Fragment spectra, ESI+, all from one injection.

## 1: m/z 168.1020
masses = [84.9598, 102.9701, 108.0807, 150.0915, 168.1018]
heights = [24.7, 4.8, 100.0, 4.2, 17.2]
ion = ["", "", "C7H10N+ (loss of C2H4O2)", "C9H12NO+ (loss of H2O)", "C9H14NO2+ (precursor)"]
Annotation?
Likely formula C9H13NO2 ([M+H]+, ion C9H14NO2+). Retention time: 3.4 min.

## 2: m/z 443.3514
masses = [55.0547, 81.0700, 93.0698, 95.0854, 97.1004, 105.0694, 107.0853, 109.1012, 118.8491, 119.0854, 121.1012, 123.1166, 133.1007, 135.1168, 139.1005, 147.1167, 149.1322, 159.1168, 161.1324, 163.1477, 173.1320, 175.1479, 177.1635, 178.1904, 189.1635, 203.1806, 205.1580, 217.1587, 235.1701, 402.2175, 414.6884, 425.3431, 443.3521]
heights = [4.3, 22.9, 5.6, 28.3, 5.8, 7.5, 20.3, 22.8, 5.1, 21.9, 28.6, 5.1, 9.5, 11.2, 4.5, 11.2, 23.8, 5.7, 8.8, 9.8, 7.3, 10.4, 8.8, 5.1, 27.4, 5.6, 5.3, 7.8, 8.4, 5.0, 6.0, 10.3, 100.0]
ion = ["C4H7+", "C6H9+", "C7H9+", "C7H11+", "C7H13+", "C8H9+", "C8H11+", "C8H13+", "", "C9H11+", "C9H13+", "C9H15+", "C10H13+", "C10H15+", "", "C11H15+", "C11H17+", "C12H15+", "C12H17+", "C12H19+", "C13H17+", "C13H19+", "C13H21+", "", "C14H21+", "", "C14H21O+", "C15H21O+", "C15H23O2+", "", "", "", "C29H47O3+ (precursor)"]
What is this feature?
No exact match. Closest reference: Obeticholic acid, CCC1C(O)C2C3CCC(C(C)CCC(=O)O)C3(C)CCC2C2(C)CCC(O)CC12 ([M+H-2H2O]+ 385.3101), shifted by +58.0419 (+C3H6O). Ion formula C29H47O3+. The formula is firmer than the structure. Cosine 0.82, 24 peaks. Retention time: 5.5 min.

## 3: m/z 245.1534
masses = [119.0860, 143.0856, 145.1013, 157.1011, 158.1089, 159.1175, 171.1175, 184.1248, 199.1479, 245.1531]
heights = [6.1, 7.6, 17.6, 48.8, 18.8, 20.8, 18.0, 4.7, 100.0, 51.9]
ion = ["C9H11+ (loss of C7H10O2)", "C11H11+ (loss of C5H10O2)", "C11H13+ (loss of C5H8O2)", "C12H13+ (loss of C4H8O2)", "C12H14+•", "C12H15+ (loss of C4H6O2)", "C13H15+ (loss of C3H6O2)", "", "C15H19+ (loss of CH2O2)", "C16H21O2+ (precursor)"]
Which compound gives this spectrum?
Ion formula C16H21O2+; adduct and structure open. Retention time: 5.5 min.

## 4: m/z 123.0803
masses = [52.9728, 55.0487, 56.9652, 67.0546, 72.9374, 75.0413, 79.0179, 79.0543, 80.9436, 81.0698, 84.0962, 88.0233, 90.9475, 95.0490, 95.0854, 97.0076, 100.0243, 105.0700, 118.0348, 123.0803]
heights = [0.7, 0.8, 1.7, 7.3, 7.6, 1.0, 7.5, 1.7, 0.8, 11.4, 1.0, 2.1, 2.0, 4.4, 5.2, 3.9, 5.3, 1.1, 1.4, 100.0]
ion = ["", "", "", "C5H7+ (loss of C3H4O)", "", "", "C5H3O+ (loss of C3H8)", "C6H7+ (loss of C2H4O)", "", "C6H9+ (loss of C2H2O)", "", "", "", "C6H7O+ (loss of C2H4)", "C7H11+ (loss of CO)", "", "", "C8H9+ (loss of H2O)", "", "C8H11O+ (precursor)"]
Identity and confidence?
Likely formula C8H10O ([M+H]+, ion C8H11O+). Retention time: 3.7 min.

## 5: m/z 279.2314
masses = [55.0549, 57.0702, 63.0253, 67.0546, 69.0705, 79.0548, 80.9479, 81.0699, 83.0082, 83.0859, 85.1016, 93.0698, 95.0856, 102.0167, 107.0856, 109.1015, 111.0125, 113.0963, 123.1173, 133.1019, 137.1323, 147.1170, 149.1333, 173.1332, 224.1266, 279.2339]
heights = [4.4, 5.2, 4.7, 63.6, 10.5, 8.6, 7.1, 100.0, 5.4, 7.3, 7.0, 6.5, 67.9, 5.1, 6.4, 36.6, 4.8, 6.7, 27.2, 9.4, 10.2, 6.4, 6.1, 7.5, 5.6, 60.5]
ion = ["", "", "", "C5H7+", "C5H9+", "", "", "C6H9+ (loss of C12H22O2)", "", "", "", "C7H9+ (loss of C11H22O2)", "C7H11+ (loss of C11H20O2)", "", "", "C8H13+ (loss of C10H18O2)", "", "", "C9H15+ (loss of C9H16O2)", "", "C10H17+ (loss of C8H14O2)", "", "", "", "", "C18H31O2+ (precursor)"]
Which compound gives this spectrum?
Tentative: FA 18:3 (C18H30O2, [M+H]+). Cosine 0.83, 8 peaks. Retention time: 4.6 min.

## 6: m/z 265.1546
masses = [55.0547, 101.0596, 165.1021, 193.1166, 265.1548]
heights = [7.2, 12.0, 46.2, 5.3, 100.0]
ion = ["C4H7+", "C5H9O2+ (loss of C9H12N2O)", "C9H13N2O+ (loss of C5H8O2)", "", "C14H21N2O3+ (precursor)"]
What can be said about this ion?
Ion formula C14H21N2O3+; adduct and structure open. Retention time: 0.6 min.

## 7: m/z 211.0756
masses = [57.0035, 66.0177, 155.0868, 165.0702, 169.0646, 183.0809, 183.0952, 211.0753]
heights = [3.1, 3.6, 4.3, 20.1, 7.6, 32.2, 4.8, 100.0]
ion = ["", "", "", "C13H9+ (loss of CH2O2)", "C12H9O+ (loss of C2H2O)", "C13H11O+ (loss of CO)", "", "C14H11O2+ (precursor)"]
Annotation?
Ion formula C14H11O2+; adduct and structure open. Retention time: 3.1 min.
Structure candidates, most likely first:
  Resveratrol, Oc1ccc(C=Cc2cc(O)cc(O)c2)cc1 as [M+H-H2O]+ (0.16)
  9,10-dihydroanthracene-1,4-dione, O=C1C=CC(=O)C2=C1Cc1ccccc1C2 as [M+H]+ (0.07)
  1,5-dihydroanthracene-2,6-dione, O=C1C=Cc2cc3c(cc2C1)C=CC(=O)C3 as [M+H]+ (0.05)
  something else (0.72)

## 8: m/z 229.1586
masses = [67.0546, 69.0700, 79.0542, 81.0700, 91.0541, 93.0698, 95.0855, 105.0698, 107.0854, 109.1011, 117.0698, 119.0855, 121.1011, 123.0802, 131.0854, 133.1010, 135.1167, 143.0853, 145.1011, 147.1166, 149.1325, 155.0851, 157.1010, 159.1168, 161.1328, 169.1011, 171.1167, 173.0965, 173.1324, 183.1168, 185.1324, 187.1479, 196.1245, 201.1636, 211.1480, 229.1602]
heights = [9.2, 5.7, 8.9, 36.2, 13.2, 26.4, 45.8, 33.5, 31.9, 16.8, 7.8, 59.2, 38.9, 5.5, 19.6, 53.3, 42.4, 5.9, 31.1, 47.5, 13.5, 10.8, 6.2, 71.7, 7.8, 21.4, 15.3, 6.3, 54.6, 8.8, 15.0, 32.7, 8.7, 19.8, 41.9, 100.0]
ion = ["C5H7+ (loss of C11H14O)", "C5H9+ (loss of C11H12O)", "C6H7+ (loss of C10H14O)", "C6H9+ (loss of C10H12O)", "C7H7+ (loss of C9H14O)", "C7H9+ (loss of C9H12O)", "C7H11+ (loss of C9H10O)", "C8H9+ (loss of C8H12O)", "C8H11+ (loss of C8H10O)", "C8H13+ (loss of C8H8O)", "C9H9+ (loss of C7H12O)", "C9H11+ (loss of C7H10O)", "C9H13+ (loss of C7H8O)", "C8H11O+ (loss of C8H10)", "C10H11+ (loss of C6H10O)", "C10H13+ (loss of C6H8O)", "C10H15+ (loss of C6H6O)", "C11H11+ (loss of C5H10O)", "C11H13+ (loss of C5H8O)", "C11H15+ (loss of C5H6O)", "C11H17+ (loss of C5H4O)", "C12H11+ (loss of C4H10O)", "C12H13+ (loss of C4H8O)", "C12H15+ (loss of C4H6O)", "C12H17+ (loss of C4H4O)", "C13H13+ (loss of C3H8O)", "C13H15+ (loss of C3H6O)", "C12H13O+ (loss of C4H8)", "C13H17+ (loss of C3H4O)", "C14H15+ (loss of C2H6O)", "C14H17+ (loss of C2H4O)", "C14H19+ (loss of C2H2O)", "C15H16+•", "C15H21+ (loss of CO)", "C16H19+ (loss of H2O)", "C16H21O+ (precursor)"]
Best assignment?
Ion formula C16H21O+; adduct and structure open. Retention time: 5.1 min.

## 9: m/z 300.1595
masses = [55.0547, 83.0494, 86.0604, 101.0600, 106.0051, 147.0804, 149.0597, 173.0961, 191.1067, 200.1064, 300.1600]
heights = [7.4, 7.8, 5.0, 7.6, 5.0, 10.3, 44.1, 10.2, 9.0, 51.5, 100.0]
ion = ["C4H7+", "C5H7O+", "C4H8NO+", "C5H9O2+ (loss of C13H13NO)", "", "C10H11O+ (loss of C8H11NO2)", "C9H9O2+ (loss of C9H13NO)", "C12H13O+ (loss of C6H9NO2)", "C12H15O2+ (loss of C6H7NO)", "C13H14NO+ (loss of C5H8O2)", "C18H22NO3+ (precursor)"]
Annotation?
Ion formula C18H22NO3+; adduct and structure open. Retention time: 2.6 min.

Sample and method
Organism: Rattus
Acquired on: Q Exactive
Preparation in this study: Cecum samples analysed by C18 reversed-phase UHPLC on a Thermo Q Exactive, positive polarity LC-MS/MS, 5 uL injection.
Material: cecum
Method: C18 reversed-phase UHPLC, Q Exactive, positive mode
Data set: SEED - Rat Cecum
